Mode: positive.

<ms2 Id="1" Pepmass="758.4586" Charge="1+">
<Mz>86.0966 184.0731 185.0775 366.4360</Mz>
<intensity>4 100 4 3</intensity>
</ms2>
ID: No confident match or formula. tR 3.3 min. CE 30.

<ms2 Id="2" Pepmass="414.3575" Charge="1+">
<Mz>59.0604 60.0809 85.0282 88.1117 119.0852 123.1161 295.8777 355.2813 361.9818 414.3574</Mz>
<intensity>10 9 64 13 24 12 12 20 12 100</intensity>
<assignment>"" "C3H10N+" "C4H5O2+" "C5H14N+" "C9H11+" "C9H15+" "" "" "" "C24H48NO4+ (precursor)"</assignment>
</ms2>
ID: The ion is C24H48NO4+. tR 3.3 min. CE 30.

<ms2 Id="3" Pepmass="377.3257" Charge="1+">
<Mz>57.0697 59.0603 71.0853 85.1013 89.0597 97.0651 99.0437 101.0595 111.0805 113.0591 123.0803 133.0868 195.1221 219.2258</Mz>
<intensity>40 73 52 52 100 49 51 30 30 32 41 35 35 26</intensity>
<assignment>"C4H9+" "" "C5H11+" "C6H13+" "" "C6H9O+" "C5H7O2+" "C5H9O2+" "C7H11O+" "C6H9O2+" "C8H11O+" "" "C8H19O5+" ""</assignment>
</ms2>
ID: Likely formula C21H44O5 ([M+H]+, ion C21H45O5+). Likely class: Organooxygen compounds. tR 3.3 min. CE 30.
Chance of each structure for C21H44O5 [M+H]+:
- 2-[2-[2-(2-tridecoxyethoxy)ethoxy]ethoxy]ethanol, CCCCCCCCCCCCCOCCOCCOCCOCCO 48%
- other 52%

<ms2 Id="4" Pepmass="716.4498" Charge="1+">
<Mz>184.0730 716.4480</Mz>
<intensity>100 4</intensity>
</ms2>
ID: No confident match or formula. tR 3.5 min. CE 30.

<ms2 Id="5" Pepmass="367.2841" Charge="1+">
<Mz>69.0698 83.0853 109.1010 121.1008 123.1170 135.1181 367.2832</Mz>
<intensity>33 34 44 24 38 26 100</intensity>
<assignment>"C5H9+" "C6H11+" "C8H13+" "C9H13+" "C9H15+" "" "C22H39O4+ (precursor)"</assignment>
</ms2>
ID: The ion is C22H39O4+. tR 3.5 min. CE 30.
Chance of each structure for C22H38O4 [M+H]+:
- plakortide H, CCC=CC(CC)CC(C)=CC1(CC)CC(CC)C(CC(=O)OC)OO1 16%
- CC(=O)OC(C)CCC1C(C)(OC(C)=O)CCC2C(C)(C)CCCC21C 15%
- CC(=O)OC1(C)CCC2C(C)(C)CCCC2(C)C1CCC(C)CC(=O)O 9%
- other 60%

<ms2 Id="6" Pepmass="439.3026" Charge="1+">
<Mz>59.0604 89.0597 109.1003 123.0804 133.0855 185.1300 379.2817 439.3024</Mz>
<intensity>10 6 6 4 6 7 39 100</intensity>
<assignment>"" "" "C8H13+" "C8H11O+" "" "" "C21H40NaO4+ (loss of C2H4O2)" "C23H44NaO6+ (precursor)"</assignment>
</ms2>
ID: Likely formula C23H44O6 ([M+Na]+, ion C23H44NaO6+). tR 3.5 min. CE 30.

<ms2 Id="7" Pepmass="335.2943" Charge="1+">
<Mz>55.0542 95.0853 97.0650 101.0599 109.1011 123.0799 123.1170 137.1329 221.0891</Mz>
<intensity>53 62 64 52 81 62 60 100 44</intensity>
<assignment>"C4H7+" "C7H11+" "C6H9O+" "C5H9O2+" "C8H13+" "C8H11O+" "C9H15+" "C10H17+" ""</assignment>
</ms2>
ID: The ion is C22H39O2+. tR 3.6 min. CE 30.

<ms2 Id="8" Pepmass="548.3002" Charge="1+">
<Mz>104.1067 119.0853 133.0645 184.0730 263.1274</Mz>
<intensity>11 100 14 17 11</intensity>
<assignment>"" "C9H11+" "C9H9O+" "C9H12O4+•" "C15H19O4+"</assignment>
</ms2>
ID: Best ion formula, uncertain: C33H42NO6+. tR 3.6 min. CE 30.

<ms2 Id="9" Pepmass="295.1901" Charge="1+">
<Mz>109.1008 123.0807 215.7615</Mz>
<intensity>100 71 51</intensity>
<assignment>"C8H13+" "C8H11O+" ""</assignment>
</ms2>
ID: The ion is C17H27O4+. tR 3.6 min. CE 30.

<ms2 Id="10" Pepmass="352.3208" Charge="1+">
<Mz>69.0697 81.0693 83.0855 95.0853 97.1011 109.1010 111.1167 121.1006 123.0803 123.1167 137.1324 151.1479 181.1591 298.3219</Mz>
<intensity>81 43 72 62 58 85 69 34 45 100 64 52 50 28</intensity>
<assignment>"C5H9+" "C6H9+" "C6H11+" "C7H11+" "C7H13+" "C8H13+" "C8H15+" "C9H13+" "C8H11O+" "C9H15+" "C10H17+" "C11H19+" "C12H21O+" ""</assignment>
</ms2>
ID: Likely formula C22H38O2 ([M+NH4]+, ion C22H42NO2+). tR 3.6 min. CE 30.

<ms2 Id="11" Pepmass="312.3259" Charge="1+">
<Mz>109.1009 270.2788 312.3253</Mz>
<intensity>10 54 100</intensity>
<assignment>"C8H13+" "C17H36NO+ (loss of C3H6)" "C20H42NO+ (precursor)"</assignment>
</ms2>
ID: The ion is C20H42NO+. tR 3.6 min. CE 30.

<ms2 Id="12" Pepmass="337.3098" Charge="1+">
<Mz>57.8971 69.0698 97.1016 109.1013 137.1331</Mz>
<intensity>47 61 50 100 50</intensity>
<assignment>"" "C5H9+" "C7H13+" "C8H13+" "C10H17+"</assignment>
</ms2>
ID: The ion is C22H41O2+. tR 3.6 min. CE 30.

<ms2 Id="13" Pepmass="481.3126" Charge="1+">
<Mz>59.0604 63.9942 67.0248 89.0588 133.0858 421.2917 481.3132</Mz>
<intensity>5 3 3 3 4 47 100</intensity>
<assignment>"" "" "" "" "" "C23H42NaO5+ (loss of C2H4O2)" "C25H46NaO7+ (precursor)"</assignment>
</ms2>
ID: Likely formula C25H46O7 ([M+Na]+, ion C25H46NaO7+). tR 3.7 min. CE 30.

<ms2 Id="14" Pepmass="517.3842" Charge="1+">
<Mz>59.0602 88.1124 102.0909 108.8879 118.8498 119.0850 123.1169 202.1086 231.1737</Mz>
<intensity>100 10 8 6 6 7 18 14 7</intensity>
<assignment>"C2H7N2+" "C5H14N+" "C5H12NO+" "" "" "C9H11+" "C9H15+" "" "C16H23O+"</assignment>
</ms2>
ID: The ion is C27H53N2O7+. Another ion of the same compound would help confirm this. tR 3.7 min. CE 30.

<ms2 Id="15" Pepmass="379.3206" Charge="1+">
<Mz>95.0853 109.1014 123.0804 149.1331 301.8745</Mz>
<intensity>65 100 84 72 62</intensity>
<assignment>"C7H11+" "C8H13+" "C8H11O+" "C11H17+" ""</assignment>
</ms2>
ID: The ion is C24H43O3+. tR 3.7 min. CE 30.

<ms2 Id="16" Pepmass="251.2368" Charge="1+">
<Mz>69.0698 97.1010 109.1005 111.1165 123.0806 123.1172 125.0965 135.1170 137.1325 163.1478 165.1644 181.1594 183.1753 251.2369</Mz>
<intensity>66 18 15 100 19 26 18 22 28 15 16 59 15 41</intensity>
<assignment>"C5H9+" "C7H13+" "C8H13+" "C8H15+" "C8H11O+" "C9H15+" "C8H13O+" "C10H15+" "C10H17+" "C12H19+ (loss of C5H12O)" "C12H21+ (loss of C5H10O)" "" "" "C17H31O+ (precursor)"</assignment>
</ms2>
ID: The ion is C17H31O+. tR 3.7 min. CE 30.

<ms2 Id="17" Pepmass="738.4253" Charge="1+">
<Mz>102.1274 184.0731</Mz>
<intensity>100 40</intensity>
<assignment>"C6H16N+" ""</assignment>
</ms2>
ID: Level 4: C38H53F2N9O4 | [M+H]+. tR 3.8 min. CE 30.

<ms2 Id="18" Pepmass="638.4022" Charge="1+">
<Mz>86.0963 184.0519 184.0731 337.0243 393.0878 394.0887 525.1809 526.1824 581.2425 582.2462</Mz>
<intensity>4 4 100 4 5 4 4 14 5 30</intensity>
<assignment>"" "" "C5H15NO4P+" "" "" "" "" "" "" ""</assignment>
</ms2>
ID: The ion is C31H61NO10P+. Another ion of the same compound would help confirm this. tR 3.8 min. CE 30.

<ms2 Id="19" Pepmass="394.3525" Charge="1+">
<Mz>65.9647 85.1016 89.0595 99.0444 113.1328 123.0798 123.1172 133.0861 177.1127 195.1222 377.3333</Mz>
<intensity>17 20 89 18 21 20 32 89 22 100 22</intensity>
<assignment>"" "C6H13+" "" "C5H7O2+" "C8H17+" "C8H11O+" "C9H15+" "" "" "C8H19O5+" ""</assignment>
</ms2>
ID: Likely formula C21H44O5 ([M+NH4]+, ion C21H48NO5+). Likely class: Organooxygen compounds. tR 3.9 min. CE 30.
Chance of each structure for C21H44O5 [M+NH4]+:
- 2-[2-[2-(2-tridecoxyethoxy)ethoxy]ethoxy]ethanol, CCCCCCCCCCCCCOCCOCCOCCOCCO 13%
- 2-[2-[2-(2-tridecan-7-yloxyethoxy)ethoxy]ethoxy]ethanol, CCCCCCC(CCCCCC)OCCOCCOCCOCCO 6%
- CCCCCCCCCCCC(C)OCCOCCOCCOCCO (in silico) 4%
- other 77%

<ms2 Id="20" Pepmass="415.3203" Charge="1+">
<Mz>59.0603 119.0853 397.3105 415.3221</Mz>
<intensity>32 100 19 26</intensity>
<assignment>"" "C9H11+" "C27H41O2+ (loss of H2O)" "C27H43O3+ (precursor)"</assignment>
</ms2>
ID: The ion is C27H43O3+. tR 3.9 min. CE 30.

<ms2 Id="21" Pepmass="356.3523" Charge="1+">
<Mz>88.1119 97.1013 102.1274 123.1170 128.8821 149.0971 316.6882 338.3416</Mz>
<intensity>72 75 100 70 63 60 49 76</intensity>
<assignment>"C5H14N+" "C7H13+" "C6H16N+" "C9H15+" "" "" "" "C22H44NO+ (loss of H2O)"</assignment>
</ms2>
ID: The ion is C22H46NO2+. tR 3.9 min. CE 30.
Chance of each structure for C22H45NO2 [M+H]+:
- N-butyl-12-hydroxyoctadecanamide, CCCCCCC(O)CCCCCCCCCCC(=O)NCCCC 7%
- 22-aminodocosanoic acid, NCCCCCCCCCCCCCCCCCCCCCC(=O)O 3%
- other 90%

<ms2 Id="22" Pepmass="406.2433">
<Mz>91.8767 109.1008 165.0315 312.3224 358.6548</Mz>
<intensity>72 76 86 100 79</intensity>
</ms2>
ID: No confident match or formula. tR 3.9 min. CE 30.

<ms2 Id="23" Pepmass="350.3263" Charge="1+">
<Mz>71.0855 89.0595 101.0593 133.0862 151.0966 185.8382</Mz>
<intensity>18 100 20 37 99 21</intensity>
<assignment>"C5H11+" "" "C5H9O2+" "" "C6H15O4+" ""</assignment>
</ms2>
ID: Likely formula C19H40O4 ([M+NH4]+, ion C19H44NO4+). tR 3.9 min. CE 30.
Chance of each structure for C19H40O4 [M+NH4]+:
- 2-[2-(2-tridecoxyethoxy)ethoxy]ethanol, CCCCCCCCCCCCCOCCOCCOCCO 50%
- 2-[2-(2-tridecan-2-yloxyethoxy)ethoxy]ethanol, CCCCCCCCCCCC(C)OCCOCCOCCO 9%
- other 41%

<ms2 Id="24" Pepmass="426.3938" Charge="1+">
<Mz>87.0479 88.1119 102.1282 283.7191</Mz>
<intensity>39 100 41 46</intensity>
<assignment>"" "C5H14N+" "C6H16N+" ""</assignment>
</ms2>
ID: The ion is C26H52NO3+. tR 3.9 min. CE 30.

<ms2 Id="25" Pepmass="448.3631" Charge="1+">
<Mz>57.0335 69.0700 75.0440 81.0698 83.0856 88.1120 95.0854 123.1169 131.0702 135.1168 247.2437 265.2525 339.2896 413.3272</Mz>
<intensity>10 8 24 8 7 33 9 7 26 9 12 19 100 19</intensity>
<assignment>"C3H5O+" "C5H9+" "C3H7O2+" "C6H9+" "C6H11+" "" "C7H11+" "C9H15+" "C6H11O3+" "C10H15+" "" "" "C21H39O3+" ""</assignment>
</ms2>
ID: The ion is C24H50NO6+. Likely class: Glycerolipids. tR 4.1 min. CE 30.

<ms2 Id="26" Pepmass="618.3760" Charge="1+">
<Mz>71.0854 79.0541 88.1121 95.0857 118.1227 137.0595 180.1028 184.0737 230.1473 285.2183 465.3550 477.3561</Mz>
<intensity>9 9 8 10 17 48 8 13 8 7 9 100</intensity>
<assignment>"C5H11+" "C6H7+" "C5H14N+" "C7H11+" "C6H16NO+" "C8H9O2+" "" "C5H15NO4P+" "" "" "" "C29H49O5+"</assignment>
</ms2>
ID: The ion is C31H57NO9P+. Likely class: Glycerophospholipids. tR 4.1 min. CE 30.

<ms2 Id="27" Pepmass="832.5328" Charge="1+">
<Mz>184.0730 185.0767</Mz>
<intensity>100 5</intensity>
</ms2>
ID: No annotation. tR 4.2 min. CE 30.

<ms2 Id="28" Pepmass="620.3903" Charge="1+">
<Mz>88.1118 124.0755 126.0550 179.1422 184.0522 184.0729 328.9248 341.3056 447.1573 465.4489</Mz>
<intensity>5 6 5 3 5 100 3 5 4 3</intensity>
<assignment>"C5H14N+" "C7H10NO+" "C6H8NO2+" "" "" "C5H15NO4P+" "" "" "" ""</assignment>
</ms2>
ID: The ion is C31H59NO9P+. Likely class: Glycerophospholipids. tR 4.2 min. CE 30.

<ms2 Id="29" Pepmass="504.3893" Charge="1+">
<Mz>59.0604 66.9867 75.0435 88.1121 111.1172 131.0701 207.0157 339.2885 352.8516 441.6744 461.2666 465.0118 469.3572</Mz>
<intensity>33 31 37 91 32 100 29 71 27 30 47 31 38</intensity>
<assignment>"" "" "C3H7O2+" "" "C8H15+" "C6H11O3+" "" "C21H39O3+" "" "" "" "" ""</assignment>
</ms2>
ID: The ion is C27H54NO7+. tR 4.2 min. CE 30.

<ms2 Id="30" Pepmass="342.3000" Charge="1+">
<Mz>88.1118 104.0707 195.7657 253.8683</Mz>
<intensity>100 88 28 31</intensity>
<assignment>"C5H14N+" "C4H10NO2+" "" ""</assignment>
</ms2>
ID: The ion is C20H40NO3+. tR 4.4 min. CE 30.

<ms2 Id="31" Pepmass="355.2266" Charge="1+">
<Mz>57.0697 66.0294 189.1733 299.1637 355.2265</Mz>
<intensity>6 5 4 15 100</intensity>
<assignment>"C4H9+" "" "" "C19H23O3+ (loss of C4H8)" "C23H31O3+ (precursor)"</assignment>
</ms2>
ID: The ion is C23H31O3+. tR 4.4 min. CE 30.
Chance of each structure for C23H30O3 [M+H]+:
- 3-tert-butyl-6-hexyl-5,9-dimethylfuro[3,2-g]chromen-7-one, CCCCCCc1c(C)c2cc3c(C(C)(C)C)coc3c(C)c2oc1=O 16%
- 3-tert-butyl-8-hexyl-4,9-dimethylfuro[2,3-f]chromen-7-one, CCCCCCc1c(C)c2c(cc(C)c3c(C(C)(C)C)coc32)oc1=O 10%
- COc1ccc(C=C2C=C(C(C)(C)C)C(=O)C(C(C)(C)C)=C2)cc1OC 5%
- other 69%

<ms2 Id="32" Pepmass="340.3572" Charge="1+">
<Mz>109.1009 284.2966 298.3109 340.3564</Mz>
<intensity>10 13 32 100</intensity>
<assignment>"C8H13+" "" "C19H40NO+ (loss of C3H6)" "C22H46NO+ (precursor)"</assignment>
</ms2>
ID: The ion is C22H46NO+. tR 4.6 min. CE 30.

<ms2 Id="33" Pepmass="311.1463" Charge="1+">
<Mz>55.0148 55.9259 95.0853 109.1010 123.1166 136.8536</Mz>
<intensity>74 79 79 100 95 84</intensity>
<assignment>"CH4NaO+" "" "C7H11+" "C8H13+" "C9H15+" ""</assignment>
</ms2>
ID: The ion is C14H24NaO6+. Another ion of the same compound would help confirm this. tR 4.7 min. CE 30.

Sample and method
Sample origin: Caenorhabditis elegans
MS platform: Thermo Orbitrap ID-X Tribrid
Study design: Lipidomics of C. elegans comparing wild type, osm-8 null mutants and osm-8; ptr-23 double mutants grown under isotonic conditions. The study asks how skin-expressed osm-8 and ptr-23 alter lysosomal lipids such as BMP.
Genotype: osm-8(dr170) mutant
Method: positive mode lipidomics, C18
Material: whole worms (day 1 adults)
Medium: NGM plates with OP50, 51 mM NaCl
Time: day 1 adult
Data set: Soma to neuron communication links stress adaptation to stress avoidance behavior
